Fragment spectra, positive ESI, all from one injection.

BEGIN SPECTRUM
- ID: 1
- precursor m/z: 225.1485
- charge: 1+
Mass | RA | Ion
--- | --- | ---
71.0492 | 0.129 | C4H7O+ (C9H14O2 lost)
99.0440 | 1.000 | C5H7O2+ (C8H14O lost)
107.0856 | 0.282 | C8H11+ (C5H10O3 lost)
109.0648 | 0.221 | C7H9O+ (C6H12O2 lost)
121.1010 | 0.143 | C9H13+ (C4H8O3 lost)
123.0803 | 0.168 | C8H11O+ (C5H10O2 lost)
123.1171 | 0.123 | C9H15+ (C4H6O3 lost)
137.0962 | 0.118 | C9H13O+ (C4H8O2 lost)
149.0962 | 0.146 | C10H13O+ (C3H8O2 lost)
165.1271 | 0.228 | C11H17O+ (C2H4O2 lost)
167.1068 | 0.475 | C10H15O2+ (C3H6O lost)
179.1068 | 0.123 | C11H15O2+ (C2H6O lost)
183.1382 | 0.575 | C11H19O2+ (C2H2O lost)
201.8983 | 0.188 | 
202.0777 | 0.934 | 
203.0846 | 0.184 | 
207.1380 | 0.231 | C13H19O2+ (H2O lost)
225.1489 | 0.601 | C13H21O3+ precursor
END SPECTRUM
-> Likely formula C13H20O3 ([M+H]+, ion C13H21O3+). tR 291 s.

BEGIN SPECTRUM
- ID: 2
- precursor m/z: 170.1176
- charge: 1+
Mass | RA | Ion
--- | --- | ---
55.0542 | 0.112 | C4H7+ (C5H9NO2 lost)
67.0542 | 0.097 | C5H7+ (C4H9NO2 lost)
79.0542 | 0.111 | C6H7+ (C3H9NO2 lost)
81.0699 | 0.062 | C6H9+ (C3H7NO2 lost)
83.0855 | 0.321 | C6H11+ (C3H5NO2 lost)
86.0600 | 0.062 | C4H8NO+ (C5H8O lost)
93.0699 | 0.107 | C7H9+ (C2H7NO2 lost)
97.1011 | 0.504 | C7H13+ (C2H3NO2 lost)
100.1120 | 0.054 | C6H14N+ (C3H2O2 lost)
107.0855 | 0.457 | C8H11+ (CH5NO2 lost)
109.1011 | 0.069 | C8H13+ (CH3NO2 lost)
124.1121 | 0.232 | C8H14N+ (CH2O2 lost)
125.0961 | 0.582 | C8H13O+ (CH3NO lost)
135.0805 | 0.343 | C9H11O+ (H2O + NH3 lost)
142.1226 | 0.330 | C8H16NO+ (CO lost)
152.1069 | 0.080 | C9H14NO+ (H2O lost)
153.0910 | 0.215 | C9H13O2+ (NH3 lost)
170.1175 | 1.000 | C9H16NO2+ precursor
END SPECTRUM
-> Composition C9H16NO2+; not identified further. May be an in-source fragment. tR 310 s.

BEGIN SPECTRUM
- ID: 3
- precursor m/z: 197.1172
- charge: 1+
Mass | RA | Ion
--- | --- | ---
93.0699 | 0.057 | C7H9+ (C4H8O3 lost)
95.0855 | 0.037 | C7H11+ (C4H6O3 lost)
107.0855 | 0.118 | C8H11+ (C3H6O3 lost)
109.0648 | 0.027 | C7H9O+ (C4H8O2 lost)
109.1010 | 0.041 | C8H13+ (C3H4O3 lost)
119.0853 | 0.029 | C9H11+ (C2H6O3 lost)
123.0439 | 0.021 | C7H7O2+ (C4H10O lost)
123.0806 | 0.035 | C8H11O+ (C3H6O2 lost)
133.1013 | 0.127 | C10H13+ (CH2O2 + H2O lost)
135.1168 | 0.255 | C10H15+ (CH2O3 lost)
137.0597 | 0.027 | C8H9O2+ (C3H8O lost)
137.0961 | 0.096 | C9H13O+ (C2H4O2 lost)
139.0753 | 0.032 | 
151.0757 | 0.024 | C9H11O2+ (C2H6O lost)
151.1117 | 0.046 | C10H15O+ (CH2O2 lost)
161.0960 | 0.130 | C11H13O+ (2 H2O lost)
179.1067 | 0.647 | C11H15O2+ (H2O lost)
197.1172 | 1.000 | C11H17O3+ precursor
END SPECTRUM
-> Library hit: Loliolide; C11H16O3; [M+H]+; CC1(C)CC(O)CC2(C)OC(=O)C=C12. Stereochemistry is not determined. (Benzofurans). tR 317 s.

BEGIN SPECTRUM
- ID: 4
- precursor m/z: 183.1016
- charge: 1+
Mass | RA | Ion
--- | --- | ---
79.0544 | 0.044 | C6H7+ (C4H8O3 lost)
93.0698 | 0.035 | 
95.0855 | 0.134 | C7H11+ (C3H4O3 lost)
105.0698 | 0.161 | C8H9+ (C2H6O3 lost)
109.0647 | 0.043 | C7H9O+ (C3H6O2 lost)
113.9636 | 0.396 | 
123.0804 | 1.000 | C8H11O+ (C2H4O2 lost)
125.0599 | 0.040 | 
131.9742 | 0.272 | 
133.0649 | 0.040 | C9H9O+ (CH6O2 lost)
137.0961 | 0.084 | C9H13O+ (CH2O2 lost)
141.9585 | 0.139 | 
151.0754 | 0.943 | C9H11O2+ (CH4O lost)
154.9903 | 0.078 | 
159.9692 | 0.289 | 
160.0570 | 0.028 | 
165.0910 | 0.424 | C10H13O2+ (H2O lost)
183.1017 | 0.199 | C10H15O3+ precursor
END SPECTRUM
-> Composition C10H15O3+; not identified further. tR 320 s.

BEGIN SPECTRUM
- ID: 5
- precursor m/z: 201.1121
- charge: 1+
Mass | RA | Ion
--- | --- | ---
79.0543 | 0.028 | 
81.0699 | 0.047 | C6H9+ (C4H8O4 lost)
95.0855 | 0.079 | C7H11+ (C3H6O4 lost)
105.0699 | 0.093 | C8H9+ (C2H8O4 lost)
123.0805 | 0.604 | C8H11O+ (C2H6O3 lost)
133.0649 | 0.048 | C9H9O+ (CH8O3 lost)
141.0910 | 0.044 | C8H13O2+ (C2H4O2 lost)
151.0754 | 1.000 | C9H11O2+ (CH6O2 lost)
169.0859 | 0.048 | C9H13O3+ (CH4O lost)
183.1016 | 0.143 | C10H15O3+ (H2O lost)
187.0966 | 0.052 | C9H15O4+ (CH2 lost)
201.1118 | 0.035 | C10H17O4+ precursor
END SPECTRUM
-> Composition C10H17O4+; not identified further. tR 320 s.

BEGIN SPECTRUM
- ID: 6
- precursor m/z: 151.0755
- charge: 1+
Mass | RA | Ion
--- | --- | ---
43.0178 | 0.022 | 
79.0542 | 0.038 | 
81.0699 | 0.039 | 
82.0138 | 0.021 | 
95.0855 | 0.084 | C7H11+ (C2O2 lost)
100.0241 | 0.033 | 
105.0698 | 0.273 | C8H9+ (CH2O2 lost)
107.0856 | 0.037 | 
109.0647 | 0.055 | C7H9O+ (C2H2O lost)
109.1012 | 0.092 | 
110.0086 | 0.026 | 
123.0804 | 1.000 | C8H11O+ (CO lost)
123.1170 | 0.025 | 
128.0192 | 0.261 | 
133.0647 | 0.082 | C9H9O+ (H2O lost)
146.0297 | 0.078 | 
151.0754 | 0.506 | C9H11O2+ precursor
END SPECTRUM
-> Composition C9H11O2+; not identified further. tR 321 s.

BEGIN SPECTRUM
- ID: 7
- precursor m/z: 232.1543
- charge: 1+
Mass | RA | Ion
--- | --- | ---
69.0697 | 0.027 | 
95.0855 | 0.034 | 
97.0648 | 0.127 | C6H9O+ (C5H13NO3 lost)
101.0961 | 0.100 | C6H13O+ (C5H9NO3 lost)
113.0960 | 0.053 | C7H13O+ (C4H9NO3 lost)
129.0910 | 1.000 | C7H13O2+ (C4H9NO2 lost)
155.1066 | 0.657 | C9H15O2+ (C2H7NO2 lost)
157.0859 | 0.364 | C8H13O3+ (C3H9NO lost)
165.0909 | 0.024 | 
197.1175 | 0.068 | C11H17O3+ (H2O + NH3 lost)
202.0777 | 0.171 | 
203.0854 | 0.028 | 
215.1277 | 0.578 | C11H19O4+ (NH3 lost)
232.1541 | 0.052 | C11H22NO4+ precursor
END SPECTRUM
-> Composition C11H22NO4+; not identified further. tR 328 s.

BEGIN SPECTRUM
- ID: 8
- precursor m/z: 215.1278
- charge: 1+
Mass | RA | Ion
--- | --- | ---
69.0698 | 0.102 | C5H9+ (C6H10O4 lost)
71.0491 | 0.033 | 
74.0964 | 0.029 | 
95.0855 | 0.079 | C7H11+ (C4H8O4 lost)
97.0648 | 0.235 | C6H9O+ (C5H10O3 lost)
101.0961 | 0.218 | C6H13O+ (C5H6O3 lost)
109.1012 | 0.032 | 
113.0961 | 0.134 | C7H13O+ (C4H6O3 lost)
123.0807 | 0.031 | 
129.0910 | 1.000 | C7H13O2+ (C4H6O2 lost)
137.0962 | 0.034 | 
155.1067 | 0.420 | C9H15O2+ (C2H4O2 lost)
157.0860 | 0.135 | C8H13O3+ (C3H6O lost)
165.0910 | 0.052 | C10H13O2+ (CH6O2 lost)
197.1173 | 0.047 | C11H17O3+ (H2O lost)
202.0777 | 0.195 | 
203.0848 | 0.046 | 
215.1272 | 0.096 | C11H19O4+ precursor
END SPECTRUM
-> Composition C11H19O4+; not identified further. tR 328 s.

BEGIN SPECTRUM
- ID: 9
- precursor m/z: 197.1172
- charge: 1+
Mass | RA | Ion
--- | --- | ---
93.0699 | 0.045 | C7H9+ (C4H8O3 lost)
95.0491 | 0.034 | C6H7O+ (C5H10O2 lost)
95.0855 | 0.062 | C7H11+ (C4H6O3 lost)
97.0647 | 0.036 | 
107.0853 | 0.136 | C8H11+ (C3H6O3 lost)
109.0649 | 0.038 | C7H9O+ (C4H8O2 lost)
109.1012 | 0.056 | C8H13+ (C3H4O3 lost)
119.0856 | 0.033 | C9H11+ (C2H6O3 lost)
123.0804 | 0.057 | C8H11O+ (C3H6O2 lost)
123.1169 | 0.032 | C9H15+ (C2H2O3 lost)
133.1012 | 0.145 | C10H13+ (CH2O2 + H2O lost)
135.1168 | 0.222 | C10H15+ (CH2O3 lost)
137.0960 | 0.118 | C9H13O+ (C2H4O2 lost)
139.0755 | 0.045 | 
151.1118 | 0.083 | C10H15O+ (CH2O2 lost)
161.0960 | 0.121 | C11H13O+ (2 H2O lost)
179.1066 | 0.579 | C11H15O2+ (H2O lost)
197.1173 | 1.000 | C11H17O3+ precursor
END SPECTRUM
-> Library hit: Loliolide; C11H16O3; [M+H]+; CC1(C)CC(O)CC2(C)OC(=O)C=C12. Isomers are not excluded. Compound class: Organoheterocyclic compounds / Benzofurans. tR 341 s.

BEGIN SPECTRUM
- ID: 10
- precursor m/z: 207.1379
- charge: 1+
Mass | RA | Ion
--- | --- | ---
71.0491 | 0.175 | C4H7O+ (C9H12O lost)
95.0855 | 0.160 | C7H11+ (C6H8O2 lost)
107.0854 | 0.289 | C8H11+ (C5H8O2 lost)
121.1011 | 0.119 | C9H13+ (C4H6O2 lost)
123.0805 | 0.380 | C8H11O+ (C5H8O lost)
137.0961 | 1.000 | C9H13O+ (C4H6O lost)
147.0802 | 0.075 | C10H11O+ (C3H8O lost)
147.1168 | 0.498 | C11H15+ (C2H4O2 lost)
149.0960 | 0.461 | C10H13O+ (C3H6O lost)
161.0963 | 0.118 | C11H13O+ (C2H6O lost)
161.1325 | 0.073 | C12H17+ (CH2O2 lost)
165.0911 | 0.061 | C10H13O2+ (C3H6 lost)
165.1274 | 0.112 | C11H17O+ (C2H2O lost)
189.0908 | 0.067 | 
189.1273 | 0.526 | C13H17O+ (H2O lost)
202.0777 | 0.799 | 
203.0817 | 0.164 | 
207.1379 | 0.961 | C13H19O2+ precursor
END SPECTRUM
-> Composition C13H19O2+; not identified further. tR 348 s.

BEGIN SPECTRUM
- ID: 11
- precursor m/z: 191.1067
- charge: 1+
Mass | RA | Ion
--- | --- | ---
95.0854 | 0.025 | C7H11+ (C5H4O2 lost)
107.0853 | 0.027 | C8H11+ (C4H4O2 lost)
109.1012 | 0.034 | C8H13+ (C4H2O2 lost)
119.0856 | 0.036 | C9H11+ (C3H4O2 lost)
121.1011 | 0.044 | C9H13+ (C3H2O2 lost)
131.0855 | 0.308 | C10H11+ (C2H4O2 lost)
133.1012 | 0.215 | C10H13+ (C2H2O2 lost)
135.0806 | 0.069 | C9H11O+ (C3H4O lost)
135.1168 | 0.024 | C10H15+ (C2O2 lost)
139.9821 | 0.024 | 
145.1011 | 0.041 | C11H13+ (CH2O2 lost)
149.0961 | 0.180 | C10H13O+ (C2H2O lost)
159.0804 | 0.108 | C11H11O+ (CH4O lost)
163.1118 | 0.032 | C11H15O+ (CO lost)
167.9773 | 0.054 | 
173.0959 | 0.024 | C12H13O+ (H2O lost)
173.1324 | 0.090 | 
191.1067 | 1.000 | C12H15O2+ precursor
END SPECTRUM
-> Composition C12H15O2+; not identified further. tR 353 s.

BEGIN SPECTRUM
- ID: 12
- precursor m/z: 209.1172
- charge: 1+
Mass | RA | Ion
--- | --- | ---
95.0856 | 0.057 | C7H11+ (C5H6O3 lost)
107.0855 | 0.073 | C8H11+ (C4H6O3 lost)
109.0648 | 1.000 | C7H9O+ (C5H8O2 lost)
109.1012 | 0.160 | C8H13+ (C4H4O3 lost)
121.1012 | 0.090 | C9H13+ (C3H4O3 lost)
123.0805 | 0.178 | C8H11O+ (C4H6O2 lost)
131.0858 | 0.073 | C10H11+ (C2H6O3 lost)
133.1013 | 0.056 | C10H13+ (C2H4O3 lost)
135.0805 | 0.334 | C9H11O+ (C3H6O2 lost)
149.0963 | 0.073 | C10H13O+ (C2H4O2 lost)
153.0911 | 0.086 | C9H13O2+ (C3H4O lost)
163.1119 | 0.089 | C11H15O+ (CH2O2 lost)
173.1327 | 0.113 | 
191.1069 | 0.111 | C12H15O2+ (H2O lost)
191.1431 | 0.519 | 
202.0777 | 0.436 | 
203.0849 | 0.064 | 
209.1176 | 0.257 | C12H17O3+ precursor
END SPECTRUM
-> Composition C12H17O3+; not identified further. tR 356 s.

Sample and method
Listed for the study as a whole: Synechococcus, environmental samples
Instrument: Orbitrap Exploris 480
Material: algal extract only
Method: Pos mode, MS2, Orbitrap Exploris 480, C18
Title: DOM Interlab Ring Trial LCMS - Lab 26
Tags: LCMS, DOM, Algal, Interlab
Repository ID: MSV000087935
